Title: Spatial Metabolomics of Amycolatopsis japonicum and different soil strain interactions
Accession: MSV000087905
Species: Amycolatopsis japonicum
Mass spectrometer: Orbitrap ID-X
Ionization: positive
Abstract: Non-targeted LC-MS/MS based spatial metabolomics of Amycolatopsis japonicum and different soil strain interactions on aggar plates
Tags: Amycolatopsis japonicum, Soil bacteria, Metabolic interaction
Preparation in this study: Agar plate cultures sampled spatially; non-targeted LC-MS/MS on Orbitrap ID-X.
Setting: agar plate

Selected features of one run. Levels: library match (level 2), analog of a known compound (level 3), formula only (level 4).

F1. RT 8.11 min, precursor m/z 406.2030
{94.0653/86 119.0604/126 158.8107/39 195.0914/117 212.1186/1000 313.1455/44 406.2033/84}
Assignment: The ion is C26H24N5+. Class: Benzene and substituted derivatives. (p = 0.98).
Peaks:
94.0653 C6H8N+
119.0604 C7H7N2+
195.0914 C13H11N2+
212.1186 C13H14N3+
313.1455 C20H17N4+ loss of C6H7N
406.2033 C26H24N5+ precursor

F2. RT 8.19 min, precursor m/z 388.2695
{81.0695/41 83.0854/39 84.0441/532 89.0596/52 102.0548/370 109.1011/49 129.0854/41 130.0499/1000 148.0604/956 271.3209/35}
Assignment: C20H38NO6+; most likely C20H37NO6 as [M+H]+. No structure assigned. Class: Carboxylic acids and derivatives. (p = 0.98).
Peaks:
81.0695 C6H9+
84.0441 C4H6NO+
89.0596 C4H9O2+
102.0548 C4H8NO2+
109.1011 C8H13+
130.0499 C5H8NO3+
148.0604 C5H10NO4+

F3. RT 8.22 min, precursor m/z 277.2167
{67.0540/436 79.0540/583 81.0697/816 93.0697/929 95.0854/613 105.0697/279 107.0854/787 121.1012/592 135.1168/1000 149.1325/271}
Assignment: Lipid FA 18:3;O (C18H30O3, [M+H-H2O]+), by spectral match. Belongs to fatty acid.
Peaks:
67.0540 C5H7+
79.0540 C6H7+
81.0697 C6H9+
93.0697 C7H9+
95.0854 C7H11+
105.0697 C8H9+
107.0854 C8H11+
121.1012 C9H13+
135.1168 C10H15+
149.1325 C11H17+

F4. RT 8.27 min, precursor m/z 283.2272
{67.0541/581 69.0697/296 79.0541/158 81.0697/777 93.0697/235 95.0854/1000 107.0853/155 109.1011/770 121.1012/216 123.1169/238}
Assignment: The ion is C17H31O3+. (p = 0.99).
Peaks:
67.0541 C5H7+
69.0697 C5H9+
79.0541 C6H7+
81.0697 C6H9+
93.0697 C7H9+
95.0854 C7H11+
107.0853 C8H11+
109.1011 C8H13+
121.1012 C9H13+
123.1169 C9H15+

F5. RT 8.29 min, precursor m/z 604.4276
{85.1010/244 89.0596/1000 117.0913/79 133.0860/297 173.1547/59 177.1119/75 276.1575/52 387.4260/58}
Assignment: C28H62NO12+; most likely C28H58O12 as [M+NH4]+. No structure assigned. Class: Organooxygen compounds. (p = 0.97).
Chance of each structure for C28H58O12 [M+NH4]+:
CCCCCCOCCOCCOCCOCCOCCOCCOCCOCCOCCOCCOCCO: 49%
CCC(C)CCOCCOCCOCCOCCOCCOCCOCCOCCOCCOCCOCCO (in silico): 4%
not listed: 47%
Peaks:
85.1010 C6H13+
89.0596 C4H9O2+
117.0913 C6H13O2+
133.0860 C6H13O3+
177.1119 C8H17O4+

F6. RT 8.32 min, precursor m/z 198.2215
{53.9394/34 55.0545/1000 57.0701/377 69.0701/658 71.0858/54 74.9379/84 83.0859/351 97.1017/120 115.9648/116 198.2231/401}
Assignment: The ion is C13H28N+. (p = 1.00).
Peaks:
55.0545 C4H7+
57.0701 C4H9+
69.0701 C5H9+
71.0858 C5H11+
83.0859 C6H11+
97.1017 C7H13+
198.2231 C13H28N+ precursor

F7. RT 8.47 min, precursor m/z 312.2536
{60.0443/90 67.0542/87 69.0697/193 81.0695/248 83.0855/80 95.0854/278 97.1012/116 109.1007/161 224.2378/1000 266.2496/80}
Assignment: C18H34NO3+; most likely C18H33NO3 as [M+H]+. No structure assigned. Class: Carboxylic acids and derivatives. (p = 0.74).
Chance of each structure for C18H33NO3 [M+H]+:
CCCCCCC=CCCCCCCC(NC(C)=O)C(=O)O (in silico): 16%
not listed: 84%
Peaks:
60.0443 C2H6NO+
67.0542 C5H7+
69.0697 C5H9+
81.0695 C6H9+
83.0855 C6H11+
95.0854 C7H11+
97.1012 C7H13+
109.1007 C8H13+
224.2378 C15H30N+ loss of C3H4O3

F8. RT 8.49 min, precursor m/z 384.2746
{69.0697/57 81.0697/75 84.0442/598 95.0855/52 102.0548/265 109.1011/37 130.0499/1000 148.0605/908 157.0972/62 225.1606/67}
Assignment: C21H37NO5, seen as [M+H]+: FA 16:1 amide of glutamic acid. Compound class: N-acyl amide.
Peaks:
81.0697 C6H9+
84.0442 C4H6NO+
95.0855 C7H11+
102.0548 C4H8NO2+
109.1011 C8H13+
130.0499 C5H8NO3+
148.0605 C5H10NO4+

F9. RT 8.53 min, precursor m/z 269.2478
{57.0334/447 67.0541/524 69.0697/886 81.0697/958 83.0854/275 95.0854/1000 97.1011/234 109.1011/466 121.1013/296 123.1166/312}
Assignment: The ion is C17H33O2+. (p = 1.00).
Peaks:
57.0334 C3H5O+
67.0541 C5H7+
69.0697 C5H9+
81.0697 C6H9+
83.0854 C6H11+
95.0854 C7H11+
97.1011 C7H13+
109.1011 C8H13+
121.1013 C9H13+
123.1166 C9H15+

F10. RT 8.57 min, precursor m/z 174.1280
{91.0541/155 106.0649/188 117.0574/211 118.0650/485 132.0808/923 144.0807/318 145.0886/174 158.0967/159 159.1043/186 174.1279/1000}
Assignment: Level 2: 2,2,4-Trimethyl-1,2-dihydroquinoline | C12H15N | [M+H]+ | CC1=CC(C)(C)Nc2ccccc21. (Organoheterocyclic compounds > Quinolines and derivatives).
Peaks:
91.0541 C7H7+ loss of C5H9N
106.0649 C7H8N+ loss of C5H8
117.0574 C8H7N+•
118.0650 C8H8N+ loss of C4H8
132.0808 C9H10N+ loss of C3H6
144.0807 C10H10N+ loss of C2H6
145.0886 C10H11N+•
158.0967 C11H12N+ loss of CH4
159.1043 C11H13N+•
174.1279 C12H16N+ precursor

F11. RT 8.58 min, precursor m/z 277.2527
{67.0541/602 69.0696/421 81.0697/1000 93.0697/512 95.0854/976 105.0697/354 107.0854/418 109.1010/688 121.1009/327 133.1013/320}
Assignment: The ion is C19H33O+. (p = 1.00).
Peaks:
67.0541 C5H7+
69.0696 C5H9+
81.0697 C6H9+
93.0697 C7H9+
95.0854 C7H11+
105.0697 C8H9+
107.0854 C8H11+
109.1010 C8H13+
121.1009 C9H13+
133.1013 C10H13+

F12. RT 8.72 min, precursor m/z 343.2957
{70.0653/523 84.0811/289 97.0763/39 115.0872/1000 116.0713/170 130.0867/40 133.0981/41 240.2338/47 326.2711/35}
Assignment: The ion is C19H39N2O3+. Class: Carboxylic acids and derivatives. (p = 1.00).
Peaks:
70.0653 C4H8N+
84.0811 C5H10N+
115.0872 C5H11N2O+
116.0713 C5H10NO2+

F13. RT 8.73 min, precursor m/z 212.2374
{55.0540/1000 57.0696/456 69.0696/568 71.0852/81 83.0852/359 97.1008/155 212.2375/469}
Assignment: The ion is C14H30N+. (p = 1.00).
Peaks:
55.0540 C4H7+
57.0696 C4H9+
69.0696 C5H9+
71.0852 C5H11+
83.0852 C6H11+
97.1008 C7H13+
212.2375 C14H30N+ precursor

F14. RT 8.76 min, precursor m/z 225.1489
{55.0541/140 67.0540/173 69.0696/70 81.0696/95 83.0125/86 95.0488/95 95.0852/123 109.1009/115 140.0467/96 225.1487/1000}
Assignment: C13H21O3+; most likely C13H20O3 as [M+H]+. No structure assigned. Class: Pyrans. (p = 0.98).
Peaks:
55.0541 C4H7+
67.0540 C5H7+
69.0696 C5H9+
81.0696 C6H9+
83.0125 C4H3O2+
95.0488 C6H7O+
95.0852 C7H11+
109.1009 C8H13+
140.0467 C7H8O3+•
225.1487 C13H21O3+ precursor

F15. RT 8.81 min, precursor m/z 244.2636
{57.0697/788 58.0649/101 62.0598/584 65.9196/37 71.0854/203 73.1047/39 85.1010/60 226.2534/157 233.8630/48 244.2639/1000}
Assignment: C15H34NO+; most likely C15H33NO as [M+H]+. No structure assigned. (p = 0.97).
Chance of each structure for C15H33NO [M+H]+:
2-(tridecan-2-ylamino)ethanol, CCCCCCCCCCCC(C)NCCO: 15%
not listed: 85%
Peaks:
57.0697 C4H9+
58.0649 C3H8N+
62.0598 C2H8NO+
71.0854 C5H11+
85.1010 C6H13+
226.2534 C15H32N+ loss of H2O
244.2639 C15H34NO+ precursor

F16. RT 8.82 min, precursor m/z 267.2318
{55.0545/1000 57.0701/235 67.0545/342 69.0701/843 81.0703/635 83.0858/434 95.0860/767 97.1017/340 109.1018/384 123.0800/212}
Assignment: The ion is C17H31O2+. (p = 1.00).
Peaks:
55.0545 C4H7+
57.0701 C4H9+
67.0545 C5H7+
69.0701 C5H9+
81.0703 C6H9+
83.0858 C6H11+
95.0860 C7H11+
97.1017 C7H13+
109.1018 C8H13+
123.0800 C8H11O+

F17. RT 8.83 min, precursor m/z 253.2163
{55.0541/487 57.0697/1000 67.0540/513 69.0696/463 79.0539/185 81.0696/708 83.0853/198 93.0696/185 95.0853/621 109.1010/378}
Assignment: The ion is C16H29O2+. Class: Fatty Acyls. (p = 1.00).
Peaks:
55.0541 C4H7+
57.0697 C4H9+
67.0540 C5H7+
69.0696 C5H9+
79.0539 C6H7+
81.0696 C6H9+
83.0853 C6H11+
93.0696 C7H9+
95.0853 C7H11+
109.1010 C8H13+

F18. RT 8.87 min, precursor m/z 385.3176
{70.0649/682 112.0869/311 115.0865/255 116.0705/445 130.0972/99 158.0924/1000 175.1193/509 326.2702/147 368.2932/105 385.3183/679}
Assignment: Putatively C14:0 N-Acyl Arginine (C20H40N4O3, [M+H]+): CCCCCCCCCCCCCC(=O)NC(CCCN=C(N)N)C(=O)O Branching and double-bond position are not determined by this spectrum.
Peaks:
70.0649 C4H8N+
112.0869 C5H10N3+
115.0865 C5H11N2O+
116.0705 C5H10NO2+
130.0972 C5H12N3O+
158.0924 C6H12N3O2+
175.1193 C6H15N4O2+
385.3183 C20H41N4O3+ precursor

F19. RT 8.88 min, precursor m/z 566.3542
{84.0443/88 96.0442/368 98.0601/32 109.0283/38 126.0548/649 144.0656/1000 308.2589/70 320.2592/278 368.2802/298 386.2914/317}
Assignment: C27H52NO11+; most likely C27H51NO11 as [M+H]+. No structure assigned. Class: Organooxygen compounds. (p = 0.98).
Peaks:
84.0443 C4H6NO+
96.0442 C5H6NO+
126.0548 C6H8NO2+
144.0656 C6H10NO3+
308.2589 C19H34NO2+
368.2802 C21H38NO4+
386.2914 C21H40NO5+

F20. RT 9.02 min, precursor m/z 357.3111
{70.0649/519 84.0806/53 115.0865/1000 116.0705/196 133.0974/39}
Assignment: C20H40N2O3, [M+H]+: 2,5-diaminopentanoic acid pentadecanoic acid or an isomer (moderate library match). CCCCCCCCCCCCCCC(=O)NC(CCCN)C(=O)O Chain isomers are possible.
Peaks:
70.0649 C4H8N+
115.0865 C5H11N2O+
116.0705 C5H10NO2+
133.0974 C5H13N2O2+

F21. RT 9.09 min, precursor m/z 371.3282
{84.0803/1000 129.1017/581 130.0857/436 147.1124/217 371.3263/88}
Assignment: [M+H]+ of C21H42N2O3; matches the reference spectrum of CCCCCCCCCCCCCCC(=O)NC(CCCCN)C(=O)O. Chain isomers are possible.
Peaks:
84.0803 C5H10N+
129.1017 C6H13N2O+
130.0857 C6H12NO2+
147.1124 C6H15N2O2+
371.3263 C21H43N2O3+ precursor

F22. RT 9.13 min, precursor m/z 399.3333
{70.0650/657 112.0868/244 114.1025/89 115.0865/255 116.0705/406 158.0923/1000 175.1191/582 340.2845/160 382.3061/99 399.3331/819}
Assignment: C21H43N4O3+; most likely C21H42N4O3 as [M+H]+. No structure assigned. Class: Carboxylic acids and derivatives. (p = 0.96).
Peaks:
70.0650 C4H8N+
112.0868 C5H10N3+
114.1025 C5H12N3+
115.0865 C5H11N2O+
116.0705 C5H10NO2+
158.0923 C6H12N3O2+
175.1191 C6H15N4O2+
340.2845 C20H38NO3+ loss of CH5N3
382.3061 C21H40N3O3+ loss of NH3
399.3331 C21H43N4O3+ precursor

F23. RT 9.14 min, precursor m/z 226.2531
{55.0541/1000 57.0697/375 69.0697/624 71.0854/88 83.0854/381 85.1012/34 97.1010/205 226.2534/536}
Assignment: The ion is C15H32N+. (p = 1.00).
Peaks:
55.0541 C4H7+
57.0697 C4H9+
69.0697 C5H9+
71.0854 C5H11+
83.0854 C6H11+
97.1010 C7H13+
226.2534 C15H32N+ precursor

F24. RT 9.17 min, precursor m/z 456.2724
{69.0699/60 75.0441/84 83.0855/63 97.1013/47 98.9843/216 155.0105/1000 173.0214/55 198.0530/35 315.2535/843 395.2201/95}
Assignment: The ion is C20H43NO8P+. Class: Glycerophospholipids. (p = 1.00).
Peaks:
69.0699 C5H9+
75.0441 C3H7O2+
83.0855 C6H11+
97.1013 C7H13+
98.9843 H4O4P+
155.0105 C3H8O5P+
173.0214 C3H10O6P+
315.2535 C18H35O4+
395.2201 C18H36O7P+ loss of C2H7NO

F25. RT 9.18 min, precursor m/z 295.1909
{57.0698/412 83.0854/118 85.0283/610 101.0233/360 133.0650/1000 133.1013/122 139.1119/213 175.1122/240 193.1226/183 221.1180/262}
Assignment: The ion is C17H27O4+. (p = 0.99).
Peaks:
57.0698 C4H9+
83.0854 C6H11+
85.0283 C4H5O2+
101.0233 C4H5O3+
133.0650 C9H9O+
133.1013 C10H13+
139.1119 C9H15O+
175.1122 C12H15O+
193.1226 C12H17O2+
221.1180 C13H17O3+ loss of C4H10O

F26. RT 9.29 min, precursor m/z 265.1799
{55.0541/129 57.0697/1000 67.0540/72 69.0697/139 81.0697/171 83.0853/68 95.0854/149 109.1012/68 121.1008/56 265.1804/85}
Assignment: The ion is C16H25O3+. (p = 1.00).
Peaks:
55.0541 C4H7+
57.0697 C4H9+
67.0540 C5H7+
69.0697 C5H9+
81.0697 C6H9+
83.0853 C6H11+
95.0854 C7H11+
109.1012 C8H13+
121.1008 C9H13+
265.1804 C16H25O3+ precursor

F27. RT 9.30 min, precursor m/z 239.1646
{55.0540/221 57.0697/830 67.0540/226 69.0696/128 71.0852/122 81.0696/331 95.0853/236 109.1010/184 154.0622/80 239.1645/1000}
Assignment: C14H23O3+; most likely C14H22O3 as [M+H]+. No structure assigned. Class: Pyrans. (p = 0.99).
Peaks:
55.0540 C4H7+
57.0697 C4H9+
67.0540 C5H7+
69.0696 C5H9+
71.0852 C5H11+
81.0696 C6H9+
95.0853 C7H11+
109.1010 C8H13+
239.1645 C14H23O3+ precursor

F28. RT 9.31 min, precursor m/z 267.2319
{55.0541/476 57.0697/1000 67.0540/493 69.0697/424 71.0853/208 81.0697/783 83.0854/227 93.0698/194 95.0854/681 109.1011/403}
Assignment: The ion is C17H31O2+. (p = 1.00).
Chance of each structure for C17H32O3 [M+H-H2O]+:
10-oxoheptadecanoic acid, CCCCCCCC(=O)CCCCCCCCC(=O)O (in silico): 13%
13-oxoheptadecanoic acid, CCCCC(=O)CCCCCCCCCCCC(=O)O: 4%
not listed: 83%
Peaks:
55.0541 C4H7+
57.0697 C4H9+
67.0540 C5H7+
69.0697 C5H9+
71.0853 C5H11+
81.0697 C6H9+
83.0854 C6H11+
93.0698 C7H9+
95.0854 C7H11+
109.1011 C8H13+

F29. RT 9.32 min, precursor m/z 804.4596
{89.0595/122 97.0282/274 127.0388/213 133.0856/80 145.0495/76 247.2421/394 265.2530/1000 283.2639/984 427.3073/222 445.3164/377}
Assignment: The ion is C36H70NO18+. (p = 0.90).
Peaks:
89.0595 C4H9O2+
97.0282 C5H5O2+
127.0388 C6H7O3+
133.0856 C6H13O3+
145.0495 C6H9O4+
247.2421 C18H31+
265.2530 C18H33O+
283.2639 C18H35O2+
427.3073 C27H41NO3+•
445.3164 C24H45O7+

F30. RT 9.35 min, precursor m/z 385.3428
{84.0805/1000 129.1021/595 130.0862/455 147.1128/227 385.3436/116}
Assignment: Lys-C16:0, C22H44N2O3, [M+H]+, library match (level 2). SMILES CCCCCCCCCCCCCCCC(=O)NC(CCCCN)C(=O)O Ambiguous: CCCCCCCCCCCCCCCC(=O)NCCCCC(N)C(=O)O fits too. Belongs to Carboxylic acids and derivatives.
Peaks:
84.0805 C5H10N+
129.1021 C6H13N2O+
130.0862 C6H12NO2+
147.1128 C6H15N2O2+
385.3436 C22H45N2O3+ precursor

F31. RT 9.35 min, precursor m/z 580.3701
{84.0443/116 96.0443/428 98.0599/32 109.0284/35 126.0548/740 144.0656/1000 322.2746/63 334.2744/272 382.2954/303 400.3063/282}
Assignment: C28H54NO11+; most likely C28H53NO11 as [M+H]+. No structure assigned. Class: Organooxygen compounds. (p = 0.99).
Chance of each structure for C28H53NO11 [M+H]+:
CCCCCCCCCCCCCCCC(=O)NC1C(OC2OC(CO)C(O)C(O)C2O)OC(CO)C(O)C1O (in silico): 9%
CCCCCCCCCCCCCCCC(=O)NC1C(O)OC(CO)C(OC2OC(CO)C(O)C(O)C2O)C1O (in silico): 7%
CCCCCCCCCCCCCCCC(=O)NC1C(OC2C(O)C(O)C(O)C(O)C2O)OC(CO)C(O)C1O (in silico): 3%
not listed: 81%
Peaks:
84.0443 C4H6NO+
96.0443 C5H6NO+
126.0548 C6H8NO2+
144.0656 C6H10NO3+
322.2746 C20H36NO2+
382.2954 C22H40NO4+
400.3063 C22H42NO5+

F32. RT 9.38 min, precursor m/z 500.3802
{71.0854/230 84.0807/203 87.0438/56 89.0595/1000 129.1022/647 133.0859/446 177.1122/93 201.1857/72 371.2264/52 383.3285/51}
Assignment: The ion is C24H54NO9+. Class: Organooxygen compounds. (p = 0.99).
Peaks:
71.0854 C5H11+
87.0438 C4H7O2+
89.0595 C4H9O2+
133.0859 C6H13O3+
177.1122 C8H17O4+
201.1857 C12H25O2+
371.2264 C16H35O9+

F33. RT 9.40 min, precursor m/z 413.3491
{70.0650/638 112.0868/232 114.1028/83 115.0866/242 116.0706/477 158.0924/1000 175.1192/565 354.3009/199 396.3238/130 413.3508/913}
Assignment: Putatively C16:0 N-Acyl Arginine (C22H44N4O3, [M+H]+): CCCCCCCCCCCCCCCC(=O)NC(CCCNC(=N)N)C(=O)O Branching and double-bond position are not determined by this spectrum.
Peaks:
70.0650 C4H8N+
112.0868 C5H10N3+
114.1028 C5H12N3+
115.0866 C5H11N2O+
116.0706 C5H10NO2+
158.0924 C6H12N3O2+
175.1192 C6H15N4O2+
354.3009 C21H40NO3+ loss of CH5N3
413.3508 C22H45N4O3+ precursor

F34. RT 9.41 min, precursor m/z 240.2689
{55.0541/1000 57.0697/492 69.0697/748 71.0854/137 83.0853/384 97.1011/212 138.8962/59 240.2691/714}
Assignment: The ion is C16H34N+. (p = 1.00).
Peaks:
55.0541 C4H7+
57.0697 C4H9+
69.0697 C5H9+
71.0854 C5H11+
83.0853 C6H11+
97.1011 C7H13+
240.2691 C16H34N+ precursor

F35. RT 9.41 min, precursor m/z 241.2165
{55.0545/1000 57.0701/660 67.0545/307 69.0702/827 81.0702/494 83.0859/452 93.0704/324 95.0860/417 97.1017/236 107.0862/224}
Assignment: The ion is C15H29O2+. (p = 0.99).
Peaks:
55.0545 C4H7+
57.0701 C4H9+
67.0545 C5H7+
69.0702 C5H9+
81.0702 C6H9+
83.0859 C6H11+
93.0704 C7H9+
95.0860 C7H11+
97.1017 C7H13+
107.0862 C8H11+

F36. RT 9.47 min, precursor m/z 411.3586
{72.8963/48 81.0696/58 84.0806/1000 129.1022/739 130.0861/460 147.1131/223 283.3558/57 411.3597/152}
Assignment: C24H47N2O3+; most likely C24H46N2O3 as [M+H]+. No structure assigned. Class: Carboxylic acids and derivatives. (p = 1.00).
Peaks:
81.0696 C6H9+
84.0806 C5H10N+
129.1022 C6H13N2O+
130.0861 C6H12NO2+
147.1131 C6H15N2O2+
411.3597 C24H47N2O3+ precursor

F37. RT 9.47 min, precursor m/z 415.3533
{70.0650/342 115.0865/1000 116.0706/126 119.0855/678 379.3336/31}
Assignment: C23H47N2O4+; most likely C23H46N2O4 as [M+H]+. No structure assigned. Class: Carboxylic acids and derivatives. (p = 1.00).
Chance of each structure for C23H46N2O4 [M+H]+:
3-hydroxyoctadecanoyl ornithine, CCCCCCCCCCCCCCCC(O)CC(=O)NC(CCCN)C(=O)O: 19%
not listed: 81%
Peaks:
70.0650 C4H8N+
115.0865 C5H11N2O+
116.0706 C5H10NO2+
119.0855 C9H11+

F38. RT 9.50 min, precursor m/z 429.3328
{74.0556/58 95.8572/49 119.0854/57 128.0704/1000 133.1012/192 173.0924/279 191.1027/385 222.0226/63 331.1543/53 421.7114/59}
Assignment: The ion is C23H45N2O5+. (p = 0.91).
Peaks:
119.0854 C9H11+
128.0704 C6H10NO2+
133.1012 C10H13+
173.0924 C7H13N2O3+
191.1027 C7H15N2O4+
